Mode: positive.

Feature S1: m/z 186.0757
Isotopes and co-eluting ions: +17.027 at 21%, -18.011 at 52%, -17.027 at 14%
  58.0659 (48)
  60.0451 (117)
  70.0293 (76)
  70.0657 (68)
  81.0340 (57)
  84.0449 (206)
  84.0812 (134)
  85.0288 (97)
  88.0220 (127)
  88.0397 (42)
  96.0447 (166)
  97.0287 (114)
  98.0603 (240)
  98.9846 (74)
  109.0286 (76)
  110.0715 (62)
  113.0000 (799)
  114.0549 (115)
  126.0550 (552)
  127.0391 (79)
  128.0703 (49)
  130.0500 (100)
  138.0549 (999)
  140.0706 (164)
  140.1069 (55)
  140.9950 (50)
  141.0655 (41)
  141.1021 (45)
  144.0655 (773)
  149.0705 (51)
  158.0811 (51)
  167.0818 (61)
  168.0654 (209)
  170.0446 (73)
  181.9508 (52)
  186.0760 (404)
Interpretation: The ion is C8H12NO4+. tR 97 s. CE 30.
Annotated peaks: m/z 58.0659 C3H8N+ | m/z 60.0451 C2H6NO+ | m/z 70.0293 C3H4NO+ | m/z 70.0657 C4H8N+ | m/z 81.0340 C5H5O+ | m/z 84.0449 C4H6NO+ | m/z 84.0812 C5H10N+ | m/z 85.0288 C4H5O2+ | m/z 88.0397 C3H6NO2+ loss of C5H6O2 | m/z 96.0447 C5H6NO+ loss of C3H6O3 | m/z 97.0287 C5H5O2+ loss of C3H7NO2 | m/z 98.0603 C5H8NO+ loss of C3H4O3 | m/z 109.0286 C6H5O2+ loss of C2H7NO2 | m/z 114.0549 C5H8NO2+ loss of C3H4O2 | m/z 126.0550 C6H8NO2+ loss of C2H4O2 | m/z 127.0391 C6H7O3+ loss of C2H5NO | m/z 128.0703 C6H10NO2+ loss of C2H2O2 | m/z 130.0500 C5H8NO3+ loss of C3H4O | m/z 138.0549 C7H8NO2+ loss of CH4O2 | m/z 140.0706 C7H10NO2+ loss of CH2O2 | m/z 144.0655 C6H10NO3+ loss of C2H2O | m/z 158.0811 C7H12NO3+ loss of CO | m/z 168.0654 C8H10NO3+ loss of H2O | m/z 170.0446 C7H8NO4+ loss of CH4 | m/z 186.0760 C8H12NO4+ (precursor)

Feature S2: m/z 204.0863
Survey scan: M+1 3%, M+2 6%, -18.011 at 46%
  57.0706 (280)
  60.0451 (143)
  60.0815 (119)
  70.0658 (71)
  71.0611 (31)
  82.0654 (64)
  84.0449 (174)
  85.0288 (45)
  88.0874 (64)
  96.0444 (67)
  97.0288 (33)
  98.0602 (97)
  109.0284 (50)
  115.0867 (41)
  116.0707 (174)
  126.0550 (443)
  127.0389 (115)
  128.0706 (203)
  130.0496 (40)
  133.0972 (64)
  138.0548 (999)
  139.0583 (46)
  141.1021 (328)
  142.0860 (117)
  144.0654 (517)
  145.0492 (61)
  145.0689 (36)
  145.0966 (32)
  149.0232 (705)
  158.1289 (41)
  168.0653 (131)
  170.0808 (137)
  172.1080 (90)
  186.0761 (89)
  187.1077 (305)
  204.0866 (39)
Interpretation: The ion is C8H14NO5+. tR 99 s. CE 30.
Annotated peaks: m/z 57.0706 C4H9+ | m/z 60.0451 C2H6NO+ | m/z 60.0815 C3H10N+ | m/z 70.0658 C4H8N+ | m/z 82.0654 C5H8N+ | m/z 84.0449 C4H6NO+ | m/z 85.0288 C4H5O2+ | m/z 96.0444 C5H6NO+ | m/z 98.0602 C5H8NO+ | m/z 109.0284 C6H5O2+ loss of C2H9NO3 | m/z 116.0707 C5H10NO2+ loss of C3H4O3 | m/z 126.0550 C6H8NO2+ loss of C2H6O3 | m/z 127.0389 C6H7O3+ loss of C2H7NO2 | m/z 128.0706 C6H10NO2+ loss of C2H4O3 | m/z 130.0496 C5H8NO3+ loss of C3H6O2 | m/z 138.0548 C7H8NO2+ loss of CH6O3 | m/z 142.0860 C7H12NO2+ loss of CH2O3 | m/z 144.0654 C6H10NO3+ loss of C2H4O2 | m/z 145.0492 C6H9O4+ loss of C2H5NO | m/z 168.0653 C8H10NO3+ loss of 2 H2O | m/z 186.0761 C8H12NO4+ loss of H2O | m/z 204.0866 C8H14NO5+ (precursor)

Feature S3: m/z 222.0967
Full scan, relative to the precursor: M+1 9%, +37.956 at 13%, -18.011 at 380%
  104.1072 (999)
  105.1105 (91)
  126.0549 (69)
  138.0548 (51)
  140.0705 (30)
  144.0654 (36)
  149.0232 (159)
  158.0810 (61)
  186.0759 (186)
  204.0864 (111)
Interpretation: C8H16NO6+; most likely C8H15NO6 as [M+H]+. No structure assigned. tR 94 s. CE 30.
Annotated peaks: m/z 104.1072 C5H14NO+ | m/z 126.0549 C6H8NO2+ loss of C2H8O4 | m/z 138.0548 C7H8NO2+ loss of CH8O4 | m/z 158.0810 C7H12NO3+ loss of CH2O2 + H2O | m/z 186.0759 C8H12NO4+ loss of 2 H2O | m/z 204.0864 C8H14NO5+ loss of H2O

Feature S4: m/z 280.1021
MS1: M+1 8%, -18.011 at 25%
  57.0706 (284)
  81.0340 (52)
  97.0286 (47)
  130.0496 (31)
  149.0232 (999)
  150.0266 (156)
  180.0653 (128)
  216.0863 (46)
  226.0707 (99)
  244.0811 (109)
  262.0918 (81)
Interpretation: C10H18NO8+; most likely C10H17NO8 as [M+H]+. No structure assigned. tR 98 s. CE 30.
Structure candidates for C10H17NO8 [M+H]+, most likely first: O=C(O)CCC(NCC(=O)C(O)C(O)CO)C(=O)O (in silico), p=0.05 | NC(CCC(=O)O)C(=O)OCC1OC(O)C(O)C1O, p=0.03 | O=C(O)CCC(NCC1(O)OCC(O)C1O)C(=O)O (in silico), p=0.03 | not listed, p=0.89
Annotated peaks: m/z 57.0706 C4H9+ | m/z 81.0340 C5H5O+ | m/z 97.0286 C5H5O2+ | m/z 149.0232 C8H5O3+ | m/z 180.0653 C9H10NO3+ | m/z 216.0863 C9H14NO5+ loss of CH2O2 + H2O | m/z 226.0707 C10H12NO5+ loss of 3 H2O | m/z 244.0811 C10H14NO6+ loss of 2 H2O | m/z 262.0918 C10H16NO7+ loss of H2O

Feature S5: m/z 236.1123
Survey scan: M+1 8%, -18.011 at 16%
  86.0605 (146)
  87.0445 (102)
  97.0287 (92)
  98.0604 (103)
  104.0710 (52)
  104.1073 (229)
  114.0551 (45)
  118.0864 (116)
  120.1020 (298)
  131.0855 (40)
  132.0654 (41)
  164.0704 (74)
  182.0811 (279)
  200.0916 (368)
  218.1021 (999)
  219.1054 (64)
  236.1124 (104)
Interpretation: C9H18NO6+; most likely C9H17NO6 as [M+H]+. No structure assigned. Class: Carboxylic acids and derivatives. tR 99 s. CE 30.
Annotated peaks: m/z 86.0605 C4H8NO+ | m/z 87.0445 C4H7O2+ | m/z 97.0287 C5H5O2+ | m/z 98.0604 C5H8NO+ | m/z 104.0710 C4H10NO2+ | m/z 104.1073 C5H14NO+ | m/z 114.0551 C5H8NO2+ | m/z 118.0864 C5H12NO2+ | m/z 120.1020 C5H14NO2+ | m/z 132.0654 C5H10NO3+ | m/z 164.0704 C9H10NO2+ loss of H8O4 | m/z 182.0811 C9H12NO3+ loss of 3 H2O | m/z 200.0916 C9H14NO4+ loss of 2 H2O | m/z 218.1021 C9H16NO5+ loss of H2O | m/z 236.1124 C9H18NO6+ (precursor)

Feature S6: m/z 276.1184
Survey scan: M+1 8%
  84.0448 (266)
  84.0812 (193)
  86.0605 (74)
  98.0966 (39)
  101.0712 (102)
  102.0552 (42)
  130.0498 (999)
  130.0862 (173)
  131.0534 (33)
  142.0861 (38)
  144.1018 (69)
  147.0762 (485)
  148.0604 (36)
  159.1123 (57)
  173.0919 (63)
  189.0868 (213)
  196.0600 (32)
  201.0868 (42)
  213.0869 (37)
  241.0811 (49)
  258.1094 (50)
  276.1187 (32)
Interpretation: The ion is C10H18N3O6+. Class: Carboxylic acids and derivatives. tR 99 s. CE 30.
Annotated peaks: m/z 84.0448 C4H6NO+ | m/z 84.0812 C5H10N+ | m/z 86.0605 C4H8NO+ | m/z 101.0712 C4H9N2O+ | m/z 102.0552 C4H8NO2+ | m/z 130.0498 C5H8NO3+ | m/z 130.0862 C6H12NO2+ | m/z 144.1018 C7H14NO2+ | m/z 147.0762 C5H11N2O3+ | m/z 159.1123 C7H15N2O2+ | m/z 173.0919 C7H13N2O3+ | m/z 189.0868 C7H13N2O4+ loss of C3H5NO2 | m/z 201.0868 C8H13N2O4+ loss of C2H5NO2 | m/z 258.1094 C10H16N3O5+ loss of H2O | m/z 276.1187 C10H18N3O6+ (precursor)

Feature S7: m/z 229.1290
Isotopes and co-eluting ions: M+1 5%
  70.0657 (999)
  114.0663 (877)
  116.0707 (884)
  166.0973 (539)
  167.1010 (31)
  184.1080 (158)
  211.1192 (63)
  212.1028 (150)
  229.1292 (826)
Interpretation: C9H16N4O3, seen as [M+H]+. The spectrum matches N(delta)-(5-Methyl-4-oxo-2-imidazolin-2-yl)ornithine, CC1N=C(NCCCC(N)C(=O)O)NC1=O (MSI level 2). Could also be Cc1[nH]c(NCCCC(N)C(=O)O)nc1O. Belongs to Organic acids and derivatives / Carboxylic acids and derivatives. tR 97 s. CE 30.
Annotated peaks: m/z 70.0657 C4H8N+ | m/z 114.0663 C4H8N3O+ | m/z 116.0707 C5H10NO2+ | m/z 166.0973 C8H12N3O+ loss of CH5NO2 | m/z 184.1080 C8H14N3O2+ loss of CH3NO | m/z 211.1192 C9H15N4O2+ loss of H2O | m/z 212.1028 C9H14N3O3+ loss of NH3 | m/z 229.1292 C9H17N4O3+ (precursor)

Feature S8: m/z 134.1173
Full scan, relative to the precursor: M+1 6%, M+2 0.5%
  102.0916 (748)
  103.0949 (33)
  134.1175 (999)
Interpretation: The ion is C6H16NO2+. tR 100 s. CE 30.
Annotated peaks: m/z 102.0916 C5H12NO+ loss of CH4O | m/z 134.1175 C6H16NO2+ (precursor)

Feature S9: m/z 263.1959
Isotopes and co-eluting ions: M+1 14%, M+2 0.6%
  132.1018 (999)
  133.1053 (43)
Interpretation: The ion is C12H27N2O4+. tR 96 s. CE 30.
Annotated peaks: m/z 132.1018 C6H14NO2+

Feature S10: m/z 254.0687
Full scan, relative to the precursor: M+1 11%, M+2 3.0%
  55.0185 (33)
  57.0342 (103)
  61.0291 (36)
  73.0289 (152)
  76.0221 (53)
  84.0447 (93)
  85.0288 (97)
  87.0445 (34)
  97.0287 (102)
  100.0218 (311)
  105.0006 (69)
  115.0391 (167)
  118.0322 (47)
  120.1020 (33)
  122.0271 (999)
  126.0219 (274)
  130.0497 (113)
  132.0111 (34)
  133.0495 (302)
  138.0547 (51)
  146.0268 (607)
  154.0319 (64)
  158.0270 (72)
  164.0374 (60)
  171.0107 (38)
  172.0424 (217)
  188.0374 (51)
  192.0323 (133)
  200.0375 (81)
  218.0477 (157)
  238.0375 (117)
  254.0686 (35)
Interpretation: C8H16NO6S+; most likely C8H15NO6S as [M+H]+. No structure assigned. tR 95 s. CE 30.
Structure candidates for C8H15NO6S [M+H]+, most likely first: Ribose-cysteine, O=C(O)C1CSC(C(O)C(O)C(O)CO)N1, p=0.21 | O=C(O)C(CS)NC1OCC(O)C(O)C1O, p=0.14 | O=C(O)C(CS)NC1OC(CO)C(O)C1O, p=0.13 | not listed, p=0.52
Annotated peaks: m/z 57.0342 C3H5O+ | m/z 73.0289 C3H5O2+ | m/z 76.0221 C2H6NS+ | m/z 84.0447 C4H6NO+ | m/z 85.0288 C4H5O2+ | m/z 97.0287 C5H5O2+ | m/z 100.0218 C4H6NS+ | m/z 105.0006 C3H5O2S+ | m/z 115.0391 C5H7O3+ | m/z 118.0322 C4H8NOS+ | m/z 122.0271 C3H8NO2S+ | m/z 126.0219 C2H8NO3S+ | m/z 130.0497 C5H8NO3+ | m/z 133.0495 C5H9O4+ | m/z 138.0547 C7H8NO2+ | m/z 146.0268 C5H8NO2S+ | m/z 154.0319 C7H8NOS+ | m/z 158.0270 C6H8NO2S+ loss of C2H8O4 | m/z 164.0374 C5H10NO3S+ loss of C3H6O3 | m/z 172.0424 C7H10NO2S+ loss of CH6O4 | m/z 188.0374 C7H10NO3S+ loss of CH6O3 | m/z 192.0323 C6H10NO4S+ loss of C2H6O2 | m/z 200.0375 C8H10NO3S+ loss of 3 H2O | m/z 218.0477 C8H12NO4S+ loss of 2 H2O | m/z 238.0375 C7H12NO6S+ loss of CH4 | m/z 254.0686 C8H16NO6S+ (precursor)

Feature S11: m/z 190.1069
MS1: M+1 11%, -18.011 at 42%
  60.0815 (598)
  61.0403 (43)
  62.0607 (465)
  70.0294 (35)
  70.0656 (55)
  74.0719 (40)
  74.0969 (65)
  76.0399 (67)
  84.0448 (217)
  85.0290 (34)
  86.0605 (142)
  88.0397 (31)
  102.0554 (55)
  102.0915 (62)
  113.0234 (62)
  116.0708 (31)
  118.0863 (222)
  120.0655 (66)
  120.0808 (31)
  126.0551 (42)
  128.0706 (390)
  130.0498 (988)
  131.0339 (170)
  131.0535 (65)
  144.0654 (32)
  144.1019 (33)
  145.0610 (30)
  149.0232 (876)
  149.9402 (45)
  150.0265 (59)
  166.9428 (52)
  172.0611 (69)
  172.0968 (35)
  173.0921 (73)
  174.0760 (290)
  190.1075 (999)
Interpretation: The ion is C8H16NO4+. tR 94 s. CE 30.
Annotated peaks: m/z 60.0815 C3H10N+ | m/z 62.0607 C2H8NO+ | m/z 70.0656 C4H8N+ | m/z 74.0969 C4H12N+ | m/z 76.0399 C2H6NO2+ | m/z 84.0448 C4H6NO+ | m/z 86.0605 C4H8NO+ | m/z 102.0554 C4H8NO2+ loss of C4H8O2 | m/z 102.0915 C5H12NO+ loss of C3H4O3 | m/z 113.0234 C5H5O3+ loss of C3H11NO | m/z 118.0863 C5H12NO2+ loss of C3H4O2 | m/z 120.0655 C4H10NO3+ loss of C4H6O | m/z 126.0551 C6H8NO2+ loss of C2H8O2 | m/z 128.0706 C6H10NO2+ loss of C2H6O2 | m/z 130.0498 C5H8NO3+ loss of C3H8O | m/z 131.0339 C5H7O4+ loss of C3H9N | m/z 174.0760 C7H12NO4+ loss of CH4 | m/z 190.1075 C8H16NO4+ (precursor)

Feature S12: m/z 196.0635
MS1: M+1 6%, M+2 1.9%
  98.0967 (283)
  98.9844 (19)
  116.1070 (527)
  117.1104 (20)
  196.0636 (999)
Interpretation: C6H14NO4S+; most likely C6H13NO4S as [M+H]+. No structure assigned. tR 95 s. CE 30.
Annotated peaks: m/z 98.0967 C6H12N+ loss of H2O4S | m/z 116.1070 C6H14NO+ loss of SO3 | m/z 196.0636 C6H14NO4S+ (precursor)

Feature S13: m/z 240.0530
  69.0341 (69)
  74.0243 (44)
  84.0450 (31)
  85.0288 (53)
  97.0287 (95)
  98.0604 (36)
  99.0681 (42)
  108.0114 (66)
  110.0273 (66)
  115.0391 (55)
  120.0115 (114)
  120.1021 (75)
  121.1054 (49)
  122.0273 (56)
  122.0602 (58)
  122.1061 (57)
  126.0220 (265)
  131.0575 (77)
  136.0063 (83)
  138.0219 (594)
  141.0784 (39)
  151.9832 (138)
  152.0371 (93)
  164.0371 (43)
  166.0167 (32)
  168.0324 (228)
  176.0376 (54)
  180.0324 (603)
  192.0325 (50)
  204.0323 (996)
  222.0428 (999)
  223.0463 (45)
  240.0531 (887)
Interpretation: The ion is C7H14NO6S+. tR 93 s. CE 30.
Structure candidates for C7H15NO7S [M+H-H2O]+, most likely first: O=CC(O)C(O)C(O)CNCCS(=O)(=O)O (in silico), p=0.22 | not listed, p=0.78
Annotated peaks: m/z 69.0341 C4H5O+ | m/z 74.0243 C2H4NO2+ | m/z 85.0288 C4H5O2+ | m/z 97.0287 C5H5O2+ | m/z 108.0114 C2H6NO2S+ | m/z 110.0273 C2H8NO2S+ | m/z 115.0391 C5H7O3+ | m/z 120.0115 C3H6NO2S+ | m/z 120.1021 C5H14NO2+ | m/z 122.0273 C3H8NO2S+ | m/z 122.0602 C7H8NO+ | m/z 126.0220 C2H8NO3S+ | m/z 136.0063 C3H6NO3S+ | m/z 138.0219 C3H8NO3S+ | m/z 152.0371 C4H10NO3S+ loss of C3H4O3 | m/z 164.0371 C5H10NO3S+ loss of C2H4O3 | m/z 168.0324 C4H10NO4S+ loss of C3H4O2 | m/z 176.0376 C6H10NO3S+ loss of CH2O2 + H2O | m/z 180.0324 C5H10NO4S+ loss of C2H4O2 | m/z 192.0325 C6H10NO4S+ loss of CH4O2 | m/z 204.0323 C7H10NO4S+ loss of 2 H2O | m/z 222.0428 C7H12NO5S+ loss of H2O | m/z 240.0531 C7H14NO6S+ (precursor)

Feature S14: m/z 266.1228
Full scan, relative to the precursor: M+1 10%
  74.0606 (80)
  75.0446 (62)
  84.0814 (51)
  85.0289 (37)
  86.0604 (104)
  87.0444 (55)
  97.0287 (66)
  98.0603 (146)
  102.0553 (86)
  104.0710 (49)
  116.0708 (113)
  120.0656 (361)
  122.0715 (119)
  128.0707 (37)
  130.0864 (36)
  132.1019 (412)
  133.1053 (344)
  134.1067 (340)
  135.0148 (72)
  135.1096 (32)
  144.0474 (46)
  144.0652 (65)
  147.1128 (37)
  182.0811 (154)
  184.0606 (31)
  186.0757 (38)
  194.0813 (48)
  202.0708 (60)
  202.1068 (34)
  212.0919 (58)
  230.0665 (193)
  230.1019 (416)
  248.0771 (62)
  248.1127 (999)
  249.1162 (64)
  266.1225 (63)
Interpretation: C10H20NO7+; most likely C10H19NO7 as [M+H]+. No structure assigned. tR 96 s. CE 30.
Annotated peaks: m/z 74.0606 C3H8NO+ | m/z 75.0446 C3H7O2+ | m/z 84.0814 C5H10N+ | m/z 86.0604 C4H8NO+ | m/z 87.0444 C4H7O2+ | m/z 97.0287 C5H5O2+ | m/z 98.0603 C5H8NO+ | m/z 102.0553 C4H8NO2+ | m/z 104.0710 C4H10NO2+ | m/z 116.0708 C5H10NO2+ | m/z 120.0656 C4H10NO3+ | m/z 132.1019 C6H14NO2+ | m/z 144.0652 C6H10NO3+ | m/z 182.0811 C9H12NO3+ loss of CH8O4 | m/z 194.0813 C10H12NO3+ loss of H8O4 | m/z 202.0708 C8H12NO5+ loss of C2H8O2 | m/z 212.0919 C10H14NO4+ loss of 3 H2O | m/z 230.1019 C10H16NO5+ loss of 2 H2O | m/z 248.1127 C10H18NO6+ loss of H2O | m/z 266.1225 C10H20NO7+ (precursor)

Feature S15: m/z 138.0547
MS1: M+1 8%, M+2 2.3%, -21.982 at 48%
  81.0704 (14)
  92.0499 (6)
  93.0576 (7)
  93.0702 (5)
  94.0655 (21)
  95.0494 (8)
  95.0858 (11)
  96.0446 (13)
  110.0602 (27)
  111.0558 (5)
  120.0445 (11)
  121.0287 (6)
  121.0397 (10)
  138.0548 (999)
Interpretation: The ion is C7H8NO2+. tR 95 s. CE 30.
Annotated peaks: m/z 92.0499 C6H6N+ loss of CH2O2 | m/z 93.0576 C6H7N+• | m/z 94.0655 C6H8N+ loss of CO2 | m/z 95.0494 C6H7O+ loss of HNCO | m/z 96.0446 C5H6NO+ loss of C2H2O | m/z 110.0602 C6H8NO+ loss of CO | m/z 120.0445 C7H6NO+ loss of H2O | m/z 121.0287 C7H5O2+ loss of NH3 | m/z 138.0548 C7H8NO2+ (precursor)

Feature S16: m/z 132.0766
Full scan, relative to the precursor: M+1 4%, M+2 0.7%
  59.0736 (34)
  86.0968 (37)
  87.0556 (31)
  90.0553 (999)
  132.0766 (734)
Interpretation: The ion is C4H10N3O2+. Class: Carboxylic acids and derivatives. tR 95 s. CE 30.
Annotated peaks: m/z 90.0553 C3H8NO2+ loss of CH2N2 | m/z 132.0766 C4H10N3O2+ (precursor)

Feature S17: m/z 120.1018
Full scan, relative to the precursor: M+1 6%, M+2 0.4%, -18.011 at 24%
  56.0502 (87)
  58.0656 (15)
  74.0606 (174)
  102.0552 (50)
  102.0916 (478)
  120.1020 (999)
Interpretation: The ion is C5H14NO2+. tR 100 s. CE 30.
Annotated peaks: m/z 56.0502 C3H6N+ loss of C2H8O2 | m/z 74.0606 C3H8NO+ loss of C2H6O | m/z 102.0916 C5H12NO+ loss of H2O | m/z 120.1020 C5H14NO2+ (precursor)

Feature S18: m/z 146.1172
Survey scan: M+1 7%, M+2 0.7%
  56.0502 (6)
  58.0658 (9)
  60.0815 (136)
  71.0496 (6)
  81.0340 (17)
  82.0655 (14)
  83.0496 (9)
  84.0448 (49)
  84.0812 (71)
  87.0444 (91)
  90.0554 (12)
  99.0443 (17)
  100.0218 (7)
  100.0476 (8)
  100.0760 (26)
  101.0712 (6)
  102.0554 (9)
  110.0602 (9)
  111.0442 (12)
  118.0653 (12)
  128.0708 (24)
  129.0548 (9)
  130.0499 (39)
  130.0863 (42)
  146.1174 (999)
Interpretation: The ion is C7H16NO2+. tR 96 s. CE 30.
Annotated peaks: m/z 56.0502 C3H6N+ loss of C4H10O2 | m/z 58.0658 C3H8N+ loss of C4H8O2 | m/z 60.0815 C3H10N+ loss of C4H6O2 | m/z 71.0496 C4H7O+ loss of C3H9NO | m/z 82.0655 C5H8N+ loss of C2H8O2 | m/z 83.0496 C5H7O+ loss of C2H9NO | m/z 84.0448 C4H6NO+ loss of C3H10O | m/z 84.0812 C5H10N+ loss of C2H6O2 | m/z 87.0444 C4H7O2+ loss of C3H9N | m/z 90.0554 C3H8NO2+ loss of C4H8 | m/z 100.0760 C5H10NO+ loss of C2H6O | m/z 102.0554 C4H8NO2+ loss of C3H8 | m/z 130.0863 C6H12NO2+ loss of CH4 | m/z 146.1174 C7H16NO2+ (precursor)

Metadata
Species: Mus musculus
Mass spectrometer: Thermo Q Exactive Orbitrap
Treatment: sham surgery
Time: day 21 after surgery
Material: kidney
Strain: C57BL/6
Method: positive mode
This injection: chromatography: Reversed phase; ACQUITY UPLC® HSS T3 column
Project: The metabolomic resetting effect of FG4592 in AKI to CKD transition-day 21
